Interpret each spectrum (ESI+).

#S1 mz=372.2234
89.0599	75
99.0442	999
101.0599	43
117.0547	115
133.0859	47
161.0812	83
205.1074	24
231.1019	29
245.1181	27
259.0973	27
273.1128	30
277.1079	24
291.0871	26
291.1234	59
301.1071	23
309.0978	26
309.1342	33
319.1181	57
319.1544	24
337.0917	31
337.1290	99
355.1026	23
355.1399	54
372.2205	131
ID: Assigned ions: 161.0812 C7H13O4+, 133.0859 C6H13O3+, 117.0547 C5H9O3+, 101.0599 C5H9O2+, 99.0442 C5H7O2+, 89.0599 C4H9O2+. Ion C15H34NO9+, likely [M+NH4]+ of C15H30O9; structure open. Class: Carboxylic acids and derivatives. Observed at 3.7 min.

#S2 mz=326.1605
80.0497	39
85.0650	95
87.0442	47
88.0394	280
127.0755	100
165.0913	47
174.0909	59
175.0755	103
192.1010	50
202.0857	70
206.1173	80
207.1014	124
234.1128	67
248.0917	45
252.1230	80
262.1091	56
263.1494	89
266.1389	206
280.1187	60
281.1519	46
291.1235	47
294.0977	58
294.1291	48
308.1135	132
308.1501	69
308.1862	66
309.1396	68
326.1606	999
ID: Main product ions: 266.1389 C14H20NO4+, 207.1014 C12H15O3+, 175.0755 C11H11O2+, 127.0755 C7H11O2+, 88.0394 C3H6NO2+, 85.0650 C5H9O+. The ion is C16H24NO6+. Observed at 3.7 min.

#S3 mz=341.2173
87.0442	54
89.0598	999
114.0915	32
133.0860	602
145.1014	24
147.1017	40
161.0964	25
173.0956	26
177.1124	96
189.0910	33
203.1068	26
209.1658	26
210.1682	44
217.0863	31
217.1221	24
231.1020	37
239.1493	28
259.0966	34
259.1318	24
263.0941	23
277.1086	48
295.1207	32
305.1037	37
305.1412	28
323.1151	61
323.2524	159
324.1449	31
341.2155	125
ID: Peaks explained: 177.1124 C8H17O4+, 147.1017 C7H15O3+, 133.0860 C6H13O3+, 89.0598 C4H9O2+, 87.0442 C4H7O2+. Ion C15H33O8+, likely [M+H]+ of C15H32O8; structure open. Observed at 3.8 min.
Chance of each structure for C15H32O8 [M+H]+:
COCCOCCOCCOCCOCCOCCOCCO, p=0.15
other, p=0.85

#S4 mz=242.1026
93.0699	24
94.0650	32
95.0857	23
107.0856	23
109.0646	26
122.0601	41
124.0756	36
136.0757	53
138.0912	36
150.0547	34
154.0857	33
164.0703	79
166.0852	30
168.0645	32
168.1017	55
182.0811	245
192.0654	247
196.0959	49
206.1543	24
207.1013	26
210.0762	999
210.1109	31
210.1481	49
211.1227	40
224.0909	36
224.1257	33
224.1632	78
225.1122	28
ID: Assigned ions: 210.0762 C10H12NO4+, 192.0654 C10H10NO3+, 182.0811 C9H12NO3+. The ion is C11H16NO5+. Observed at 3.9 min.

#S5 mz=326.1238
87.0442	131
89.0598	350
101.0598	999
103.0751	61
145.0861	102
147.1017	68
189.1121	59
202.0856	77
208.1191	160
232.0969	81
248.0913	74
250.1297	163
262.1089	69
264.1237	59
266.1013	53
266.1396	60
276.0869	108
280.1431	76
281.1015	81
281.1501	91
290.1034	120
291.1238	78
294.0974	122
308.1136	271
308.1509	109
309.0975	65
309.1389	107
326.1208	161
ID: Assigned ions: 308.1136 C15H18NO6+, 294.0974 C14H16NO6+, 290.1034 C15H16NO5+, 101.0598 C5H9O2+, 89.0598 C4H9O2+, 87.0442 C4H7O2+. Ion formula probably C15H20NO7+. Observed at 3.9 min.

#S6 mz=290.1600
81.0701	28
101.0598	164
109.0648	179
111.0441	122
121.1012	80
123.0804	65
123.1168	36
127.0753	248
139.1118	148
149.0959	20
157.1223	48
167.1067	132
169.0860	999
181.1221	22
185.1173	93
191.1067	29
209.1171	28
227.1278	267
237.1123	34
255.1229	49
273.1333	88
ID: Assigned ions: 227.1278 C12H19O4+, 169.0860 C9H13O3+, 127.0753 C7H11O2+. The ion is C13H24NO6+. Observed at 4.0 min.

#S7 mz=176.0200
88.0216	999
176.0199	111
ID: The ion is C6H10NOS2+. Observed at 4.0 min.
Chance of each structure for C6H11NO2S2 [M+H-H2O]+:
3-(dimethylcarbamothioylsulfanyl)propanoic acid, CN(C)C(=S)SCCC(=O)O, p=0.30
other, p=0.70

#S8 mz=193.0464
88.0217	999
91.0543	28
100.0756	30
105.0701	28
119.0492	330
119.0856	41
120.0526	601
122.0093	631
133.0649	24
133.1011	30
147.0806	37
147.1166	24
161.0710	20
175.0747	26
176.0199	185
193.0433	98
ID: The ion is C6H13N2OS2+. Another ion of the same compound would help confirm this. Observed at 4.0 min.

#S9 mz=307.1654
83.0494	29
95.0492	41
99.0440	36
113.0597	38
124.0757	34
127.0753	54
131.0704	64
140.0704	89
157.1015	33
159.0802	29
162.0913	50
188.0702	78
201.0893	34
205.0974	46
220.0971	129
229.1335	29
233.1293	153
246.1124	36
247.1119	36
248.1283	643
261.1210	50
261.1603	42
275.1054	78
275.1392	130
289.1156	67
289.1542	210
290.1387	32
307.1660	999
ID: Assigned ions: 289.1542 C16H21N2O3+, 275.1392 C15H19N2O3+, 248.1283 C14H18NO3+, 233.1293 C13H17N2O2+, 220.0971 C12H14NO3+, 140.0704 C7H10NO2+. The ion is C16H23N2O4+. Observed at 4.0 min.

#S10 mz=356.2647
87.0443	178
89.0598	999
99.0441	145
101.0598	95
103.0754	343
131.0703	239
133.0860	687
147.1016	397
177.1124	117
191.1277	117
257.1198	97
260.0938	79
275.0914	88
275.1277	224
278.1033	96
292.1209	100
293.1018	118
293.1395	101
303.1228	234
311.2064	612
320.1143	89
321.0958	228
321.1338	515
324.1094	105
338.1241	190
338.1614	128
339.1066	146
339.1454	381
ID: Assigned ions: 311.2064 C14H31O7+, 147.1016 C7H15O3+, 133.0860 C6H13O3+, 89.0598 C4H9O2+. Ion C16H38NO7+, likely [M+NH4]+ of C16H34O7; structure open. Observed at 4.0 min.

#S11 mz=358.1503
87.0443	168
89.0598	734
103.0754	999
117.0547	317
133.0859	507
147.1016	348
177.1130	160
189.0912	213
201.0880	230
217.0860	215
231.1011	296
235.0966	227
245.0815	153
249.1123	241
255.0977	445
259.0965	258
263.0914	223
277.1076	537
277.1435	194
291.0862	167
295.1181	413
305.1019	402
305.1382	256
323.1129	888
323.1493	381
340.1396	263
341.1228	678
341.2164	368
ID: The ion is C16H24NO8+. Observed at 4.0 min.

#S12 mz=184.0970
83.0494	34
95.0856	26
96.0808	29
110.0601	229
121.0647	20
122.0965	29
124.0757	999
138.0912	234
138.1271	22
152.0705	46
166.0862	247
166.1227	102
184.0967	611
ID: Peaks explained: 166.0862 C9H12NO2+, 152.0705 C8H10NO2+, 138.0912 C8H12NO+, 124.0757 C7H10NO+, 110.0601 C6H8NO+. The ion is C9H14NO3+. Observed at 4.1 min.

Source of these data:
Source given for the study: environmental samples
Mass spectrometer: Q Exactive
Preparation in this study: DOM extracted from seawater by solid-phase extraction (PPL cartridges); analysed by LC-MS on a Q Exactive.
Sample: material: coral reef seawater dissolved organic matter; extract: solid-phase extraction (PPL); setting: coral reef; method: Q Exactive LC-MS
Project: DOM - Curacao Coral Reef
Tags: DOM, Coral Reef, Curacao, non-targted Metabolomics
